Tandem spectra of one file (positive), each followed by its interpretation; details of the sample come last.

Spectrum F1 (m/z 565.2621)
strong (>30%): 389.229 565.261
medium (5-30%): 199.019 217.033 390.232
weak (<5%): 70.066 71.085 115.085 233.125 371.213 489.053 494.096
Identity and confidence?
No annotation.

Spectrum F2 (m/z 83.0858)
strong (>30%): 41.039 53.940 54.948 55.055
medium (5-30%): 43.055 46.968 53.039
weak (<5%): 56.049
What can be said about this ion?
Composition C6H11+; not identified further.
Peaks:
- m/z 41.039 C3H5+ (loss of C3H6)
- m/z 43.055 C3H7+ (loss of C3H4)
- m/z 53.039 C4H5+ (loss of C2H6)
- m/z 55.055 C4H7+ (loss of C2H4)

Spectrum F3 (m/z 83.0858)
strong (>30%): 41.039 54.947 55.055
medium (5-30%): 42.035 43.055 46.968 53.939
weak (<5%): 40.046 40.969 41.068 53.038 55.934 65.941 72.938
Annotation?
Composition C6H11+; not identified further.
Peaks:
- m/z 41.039 C3H5+ (loss of C3H6)
- m/z 43.055 C3H7+ (loss of C3H4)
- m/z 53.038 C4H5+ (loss of C2H6)
- m/z 55.055 C4H7+ (loss of C2H4)

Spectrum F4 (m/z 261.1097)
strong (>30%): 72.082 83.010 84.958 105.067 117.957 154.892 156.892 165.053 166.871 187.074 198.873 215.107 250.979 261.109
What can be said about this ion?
No confident match or formula.

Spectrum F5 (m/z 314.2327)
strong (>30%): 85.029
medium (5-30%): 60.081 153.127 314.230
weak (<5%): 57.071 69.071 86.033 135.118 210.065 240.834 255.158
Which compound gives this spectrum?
acylcarnitine; CAR 10:1; C17H31NO4; [M+H]+. Double-bond position and branching are not determined.
Peaks:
- m/z 60.081 C3H10N+
- m/z 85.029 C4H5O2+
- m/z 153.127 C10H17O+ (loss of C7H15NO3)
- m/z 314.230 precursor

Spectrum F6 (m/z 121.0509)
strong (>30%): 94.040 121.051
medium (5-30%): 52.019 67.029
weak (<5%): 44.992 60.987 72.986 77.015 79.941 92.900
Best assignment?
Neutral formula C5H4N4 ([M+H]+); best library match Purine, SMILES c1ncc2nc[nH]c2n1. Belongs to Imidazopyrimidines. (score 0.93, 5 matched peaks).
Peaks:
- m/z 52.019 C3H2N+ (loss of C2H3N3)
- m/z 67.029 C3H3N2+ (loss of C2H2N2)
- m/z 94.040 C4H4N3+ (loss of HCN)
- m/z 121.051 precursor

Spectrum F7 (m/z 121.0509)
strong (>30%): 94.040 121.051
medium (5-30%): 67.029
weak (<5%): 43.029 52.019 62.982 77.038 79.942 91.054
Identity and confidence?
[M+H]+, C5H4N4, c1ncc2nc[nH]c2n1, Purine [level 2]. Belongs to Organoheterocyclic compounds / Imidazopyrimidines. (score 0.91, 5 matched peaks).
Peaks:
- m/z 52.019 C3H2N+ (loss of C2H3N3)
- m/z 67.029 C3H3N2+ (loss of C2H2N2)
- m/z 94.040 C4H4N3+ (loss of HCN)
- m/z 121.051 precursor

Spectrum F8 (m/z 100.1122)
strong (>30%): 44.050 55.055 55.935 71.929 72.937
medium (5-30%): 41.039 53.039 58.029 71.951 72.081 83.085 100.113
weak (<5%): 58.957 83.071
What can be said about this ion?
C6H14N+; most likely C6H13N as [M+H]+. No structure assigned.
Candidates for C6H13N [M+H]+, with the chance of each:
- CC1CCCCN1, p=23%
- 4-Methylpiperidine, CC1CCNCC1, p=6%
- Hexamethyleneimine, C1CCCNCC1, p=5%
- Cyclohexylamine, NC1CCCCC1, p=5%
- other, p=61%
Peaks:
- m/z 41.039 C3H5+ (loss of C3H9N)
- m/z 44.050 C2H6N+ (loss of C4H8)
- m/z 53.039 C4H5+ (loss of C2H9N)
- m/z 55.055 C4H7+ (loss of C2H7N)
- m/z 72.081 C4H10N+ (loss of C2H4)
- m/z 83.085 C6H11+ (loss of NH3)
- m/z 100.113 precursor

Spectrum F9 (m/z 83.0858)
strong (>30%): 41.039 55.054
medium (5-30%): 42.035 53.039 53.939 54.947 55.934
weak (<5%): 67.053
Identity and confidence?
Composition C6H11+; not identified further.
Peaks:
- m/z 41.039 C3H5+ (loss of C3H6)
- m/z 53.039 C4H5+ (loss of C2H6)
- m/z 55.054 C4H7+ (loss of C2H4)

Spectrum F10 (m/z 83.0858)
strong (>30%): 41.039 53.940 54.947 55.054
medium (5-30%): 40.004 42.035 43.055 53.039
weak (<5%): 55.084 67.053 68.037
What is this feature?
Composition C6H11+; not identified further.
Peaks:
- m/z 41.039 C3H5+ (loss of C3H6)
- m/z 43.055 C3H7+ (loss of C3H4)
- m/z 53.039 C4H5+ (loss of C2H6)
- m/z 55.054 C4H7+ (loss of C2H4)
- m/z 67.053 C5H7+ (loss of CH4)

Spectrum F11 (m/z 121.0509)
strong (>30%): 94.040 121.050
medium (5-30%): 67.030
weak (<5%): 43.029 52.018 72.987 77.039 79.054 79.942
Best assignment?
Neutral formula C5H4N4 ([M+H]+); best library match Purine, SMILES c1ncc2nc[nH]c2n1. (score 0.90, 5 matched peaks).
Peaks:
- m/z 52.018 C3H2N+ (loss of C2H3N3)
- m/z 67.030 C3H3N2+ (loss of C2H2N2)
- m/z 94.040 C4H4N3+ (loss of HCN)
- m/z 121.050 precursor

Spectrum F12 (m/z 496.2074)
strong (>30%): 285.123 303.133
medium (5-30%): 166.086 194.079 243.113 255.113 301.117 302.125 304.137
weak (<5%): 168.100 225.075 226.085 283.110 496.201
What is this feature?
Unknown.

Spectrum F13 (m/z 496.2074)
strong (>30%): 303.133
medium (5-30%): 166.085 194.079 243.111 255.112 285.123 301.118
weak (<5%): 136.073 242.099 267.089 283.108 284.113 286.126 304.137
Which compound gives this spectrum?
Unassigned.

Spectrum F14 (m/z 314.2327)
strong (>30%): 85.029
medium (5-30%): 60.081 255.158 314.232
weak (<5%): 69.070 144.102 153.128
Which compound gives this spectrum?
Lipid: CAR 10:1 (C17H31NO4, [M+H]+). The chain is known only by its carbons and double bonds.
Peaks:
- m/z 60.081 C3H10N+
- m/z 85.029 C4H5O2+
- m/z 255.158 C14H23O4+ (loss of C3H9N)
- m/z 314.232 precursor

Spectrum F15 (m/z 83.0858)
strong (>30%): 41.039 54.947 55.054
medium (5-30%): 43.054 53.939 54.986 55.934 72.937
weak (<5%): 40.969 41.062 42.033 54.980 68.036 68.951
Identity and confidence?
Composition C6H11+; not identified further.
Peaks:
- m/z 41.039 C3H5+ (loss of C3H6)
- m/z 43.054 C3H7+ (loss of C3H4)
- m/z 55.054 C4H7+ (loss of C2H4)

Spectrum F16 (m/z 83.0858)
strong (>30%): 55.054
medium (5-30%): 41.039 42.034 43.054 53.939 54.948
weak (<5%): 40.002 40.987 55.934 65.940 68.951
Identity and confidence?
Composition C6H11+; not identified further.
Peaks:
- m/z 41.039 C3H5+ (loss of C3H6)
- m/z 43.054 C3H7+ (loss of C3H4)
- m/z 55.054 C4H7+ (loss of C2H4)

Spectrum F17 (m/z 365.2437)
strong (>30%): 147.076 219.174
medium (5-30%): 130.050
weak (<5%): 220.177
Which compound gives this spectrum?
C20H33N2O4+; most likely C20H32N2O4 as [M+H]+. No structure assigned. Likely class: Carboxylic acids and derivatives.
Candidates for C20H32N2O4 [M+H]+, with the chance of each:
- CC(C)(C)c1cc(CNC(CCC(N)=O)C(=O)O)cc(C(C)(C)C)c1O (in silico), p=22%
- other, p=78%
Peaks:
- m/z 130.050 C5H8NO3+
- m/z 147.076 C5H11N2O3+
- m/z 219.174 C15H23O+ (loss of C5H10N2O3)

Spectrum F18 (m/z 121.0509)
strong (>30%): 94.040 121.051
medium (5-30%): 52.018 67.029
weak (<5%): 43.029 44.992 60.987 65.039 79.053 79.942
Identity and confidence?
C5H4N4, seen as [M+H]+. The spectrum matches Purine, c1ncc2nc[nH]c2n1 (MSI level 2). Compound class: Imidazopyrimidines. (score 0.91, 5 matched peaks).
Peaks:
- m/z 52.018 C3H2N+ (loss of C2H3N3)
- m/z 67.029 C3H3N2+ (loss of C2H2N2)
- m/z 94.040 C4H4N3+ (loss of HCN)
- m/z 121.051 precursor

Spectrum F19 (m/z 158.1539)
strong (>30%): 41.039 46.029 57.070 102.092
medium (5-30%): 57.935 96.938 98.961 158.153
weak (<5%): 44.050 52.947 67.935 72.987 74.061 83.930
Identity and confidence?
C9H20NO+; most likely C9H19NO as [M+H]+. No structure assigned.
Candidates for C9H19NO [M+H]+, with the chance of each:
- N,N-dibutylformamide, CCCCN(C=O)CCCC, p=17%
- N,N-bis(2-methylpropyl)formamide, CC(C)CN(C=O)CC(C)C, p=6%
- other, p=77%
Peaks:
- m/z 41.039 C3H5+ (loss of C6H15NO)
- m/z 46.029 CH4NO+ (loss of C8H16)
- m/z 57.070 C4H9+ (loss of C5H11NO)
- m/z 74.061 C3H8NO+ (loss of C6H12)
- m/z 102.092 C5H12NO+ (loss of C4H8)
- m/z 158.153 precursor

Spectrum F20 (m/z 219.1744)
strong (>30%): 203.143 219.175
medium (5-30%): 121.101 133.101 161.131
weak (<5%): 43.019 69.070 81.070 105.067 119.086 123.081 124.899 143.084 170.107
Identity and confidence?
Composition C15H23O+; not identified further. Likely class: Benzene and substituted derivatives.
Peaks:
- m/z 69.070 C5H9+ (loss of C10H14O)
- m/z 119.086 C9H11+ (loss of C6H12O)
- m/z 121.101 C9H13+ (loss of C6H10O)
- m/z 123.081 C8H11O+ (loss of C7H12)
- m/z 133.101 C10H13+ (loss of C5H10O)
- m/z 161.131 C12H17+ (loss of C3H6O)
- m/z 203.143 C14H19O+ (loss of CH4)
- m/z 219.175 precursor

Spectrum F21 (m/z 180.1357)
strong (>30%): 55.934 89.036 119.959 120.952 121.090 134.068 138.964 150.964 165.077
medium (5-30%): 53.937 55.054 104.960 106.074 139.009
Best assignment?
Unassigned.

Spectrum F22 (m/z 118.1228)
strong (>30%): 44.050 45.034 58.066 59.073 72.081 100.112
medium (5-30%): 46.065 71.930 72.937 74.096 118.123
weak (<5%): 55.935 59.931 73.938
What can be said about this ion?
Formula C6H15NO, ion [M+H]+. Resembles N,N-Diethylethanolamine (CCN(CC)CCO) but not peak for peak; possibly an isomer. Class: Organic nitrogen compounds > Organonitrogen compounds. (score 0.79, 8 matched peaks).
Peaks:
- m/z 44.050 C2H6N+ (loss of C4H10O)
- m/z 45.034 C2H5O+ (loss of C4H11N)
- m/z 46.065 C2H8N+ (loss of C4H8O)
- m/z 58.066 C3H8N+ (loss of C3H8O)
- m/z 72.081 C4H10N+ (loss of C2H6O)
- m/z 74.096 C4H12N+ (loss of C2H4O)
- m/z 100.112 C6H14N+ (loss of H2O)
- m/z 118.123 precursor

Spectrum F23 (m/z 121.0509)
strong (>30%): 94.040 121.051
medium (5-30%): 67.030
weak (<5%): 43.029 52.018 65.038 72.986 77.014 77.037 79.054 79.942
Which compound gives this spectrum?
[M+H]+, C5H4N4, c1ncc2nc[nH]c2n1, Purine [level 2]. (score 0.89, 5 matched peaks).
Peaks:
- m/z 52.018 C3H2N+ (loss of C2H3N3)
- m/z 67.030 C3H3N2+ (loss of C2H2N2)
- m/z 77.014 C4HN2+ (loss of CH4N2)
- m/z 94.040 C4H4N3+ (loss of HCN)
- m/z 121.051 precursor

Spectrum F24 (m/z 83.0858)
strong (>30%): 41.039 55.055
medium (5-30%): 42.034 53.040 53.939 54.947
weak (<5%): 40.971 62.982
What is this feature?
Composition C6H11+; not identified further.
Peaks:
- m/z 41.039 C3H5+ (loss of C3H6)
- m/z 55.055 C4H7+ (loss of C2H4)

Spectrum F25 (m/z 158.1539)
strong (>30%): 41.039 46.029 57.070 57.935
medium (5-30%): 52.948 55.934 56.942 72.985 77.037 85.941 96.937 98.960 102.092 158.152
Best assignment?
C9H20NO+; most likely C9H19NO as [M+H]+. No structure assigned.
Candidates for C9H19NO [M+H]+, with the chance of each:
- N,N-dibutylformamide, CCCCN(C=O)CCCC, p=17%
- N,N-bis(2-methylpropyl)formamide, CC(C)CN(C=O)CC(C)C, p=6%
- other, p=77%
Peaks:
- m/z 41.039 C3H5+ (loss of C6H15NO)
- m/z 46.029 CH4NO+ (loss of C8H16)
- m/z 57.070 C4H9+ (loss of C5H11NO)
- m/z 158.152 precursor

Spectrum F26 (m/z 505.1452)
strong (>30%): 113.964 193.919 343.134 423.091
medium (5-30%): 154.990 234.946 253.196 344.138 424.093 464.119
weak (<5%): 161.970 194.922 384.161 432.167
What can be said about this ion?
Unknown.

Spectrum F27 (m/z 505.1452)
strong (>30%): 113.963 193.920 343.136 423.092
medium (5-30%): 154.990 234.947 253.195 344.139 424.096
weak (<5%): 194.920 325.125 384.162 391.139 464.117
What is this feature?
Not annotated.

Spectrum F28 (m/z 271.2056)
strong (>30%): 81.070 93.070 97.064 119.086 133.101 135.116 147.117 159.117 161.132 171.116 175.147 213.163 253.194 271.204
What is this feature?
Composition C19H27O+; not identified further. Likely class: Steroids and steroid derivatives.
Candidates, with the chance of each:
- Dehydroepiandrosterone, CC12CCC3C(CC=C4CC(O)CCC43C)C1CCC2=O as [M+H-H2O]+, p=30%
- CC12CCCC=C1CCC1C2=CCC2(C)C(=O)CCC12 as [M+H]+, p=7%
- CC12CCC3C(C(O)C=C4CCCCC43C)C1CCC2=O as [M+H-H2O]+, p=5%
- CC12CCC3C(CC=C4CCCC(O)C43C)C1CCC2=O as [M+H-H2O]+, p=4%
- CC12CCC3C(CC=C4CCC(O)CC43C)C1CCC2=O as [M+H-H2O]+, p=3%
- other, p=51%
Peaks:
- m/z 81.070 C6H9+ (loss of C13H18O)
- m/z 93.070 C7H9+ (loss of C12H18O)
- m/z 97.064 C6H9O+ (loss of C13H18)
- m/z 119.086 C9H11+ (loss of C10H16O)
- m/z 133.101 C10H13+ (loss of C9H14O)
- m/z 135.116 C10H15+ (loss of C9H12O)
- m/z 147.117 C11H15+ (loss of C8H12O)
- m/z 159.117 C12H15+ (loss of C7H12O)
- m/z 161.132 C12H17+ (loss of C7H10O)
- m/z 171.116 C13H15+ (loss of C6H12O)
- m/z 175.147 C13H19+ (loss of C6H8O)
- m/z 213.163 C16H21+ (loss of C3H6O)
- m/z 253.194 C19H25+ (loss of H2O)
- m/z 271.204 precursor

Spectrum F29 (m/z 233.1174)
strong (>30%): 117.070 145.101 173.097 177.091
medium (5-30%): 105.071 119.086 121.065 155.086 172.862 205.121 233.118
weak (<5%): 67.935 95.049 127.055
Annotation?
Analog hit: Ibuprofen carboxy acid | CC(Cc1ccc(C(C)C(=O)O)cc1)C(=O)O | [M+H-H2O]+ | delta +14.0157 | +CH2. That gives C14H17O3+. The formula is firmer than the structure. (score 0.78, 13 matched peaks).
Peaks:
- m/z 105.071 C8H9+ (loss of C6H8O3)
- m/z 117.070 C9H9+ (loss of C5H8O3)
- m/z 119.086 C9H11+ (loss of C5H6O3)
- m/z 121.065 C8H9O+ (loss of C6H8O2)
- m/z 145.101 C11H13+ (loss of C3H4O3)
- m/z 155.086 C12H11+ (loss of C2H6O3)
- m/z 173.097 C12H13O+ (loss of C2H4O2)
- m/z 177.091 C11H13O2+ (loss of C3H4O)
- m/z 233.118 precursor

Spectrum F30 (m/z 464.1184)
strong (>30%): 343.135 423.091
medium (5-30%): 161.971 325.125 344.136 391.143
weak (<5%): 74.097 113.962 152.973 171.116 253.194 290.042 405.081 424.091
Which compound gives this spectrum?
Unassigned.

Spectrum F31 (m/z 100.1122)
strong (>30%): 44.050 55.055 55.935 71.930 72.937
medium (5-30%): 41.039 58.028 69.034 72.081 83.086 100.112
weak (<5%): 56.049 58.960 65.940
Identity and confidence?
C6H14N+; most likely C6H13N as [M+H]+. No structure assigned.
Candidates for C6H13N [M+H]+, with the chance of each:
- CC1CCCCN1, p=23%
- 4-Methylpiperidine, CC1CCNCC1, p=6%
- Hexamethyleneimine, C1CCCNCC1, p=5%
- Cyclohexylamine, NC1CCCCC1, p=5%
- other, p=61%
Peaks:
- m/z 41.039 C3H5+ (loss of C3H9N)
- m/z 44.050 C2H6N+ (loss of C4H8)
- m/z 55.055 C4H7+ (loss of C2H7N)
- m/z 56.049 C3H6N+ (loss of C3H8)
- m/z 72.081 C4H10N+ (loss of C2H4)
- m/z 83.086 C6H11+ (loss of NH3)
- m/z 100.112 precursor

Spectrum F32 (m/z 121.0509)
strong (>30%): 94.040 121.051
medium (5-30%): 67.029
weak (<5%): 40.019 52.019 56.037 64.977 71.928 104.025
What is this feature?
Putatively Purine (C5H4N4, [M+H]+): c1ncc2nc[nH]c2n1. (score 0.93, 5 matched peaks).
Peaks:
- m/z 40.019 C2H2N+ (loss of C3H3N3)
- m/z 52.019 C3H2N+ (loss of C2H3N3)
- m/z 67.029 C3H3N2+ (loss of C2H2N2)
- m/z 94.040 C4H4N3+ (loss of HCN)
- m/z 121.051 precursor

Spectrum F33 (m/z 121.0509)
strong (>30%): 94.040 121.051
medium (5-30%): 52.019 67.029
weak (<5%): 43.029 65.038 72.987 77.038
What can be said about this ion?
Level 2: Purine | C5H4N4 | [M+H]+ | c1ncc2nc[nH]c2n1 Stereochemistry is not determined. (Organoheterocyclic compounds / Imidazopyrimidines). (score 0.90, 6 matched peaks).
Peaks:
- m/z 52.019 C3H2N+ (loss of C2H3N3)
- m/z 67.029 C3H3N2+ (loss of C2H2N2)
- m/z 94.040 C4H4N3+ (loss of HCN)
- m/z 121.051 precursor

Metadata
Organism: Homo sapiens
Acquired on: 6545 Q-TOF LC/MS
Run details: dose: 20 uL injection
Title: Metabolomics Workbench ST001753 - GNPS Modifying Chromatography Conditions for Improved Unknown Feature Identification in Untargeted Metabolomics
Keywords: GNPS
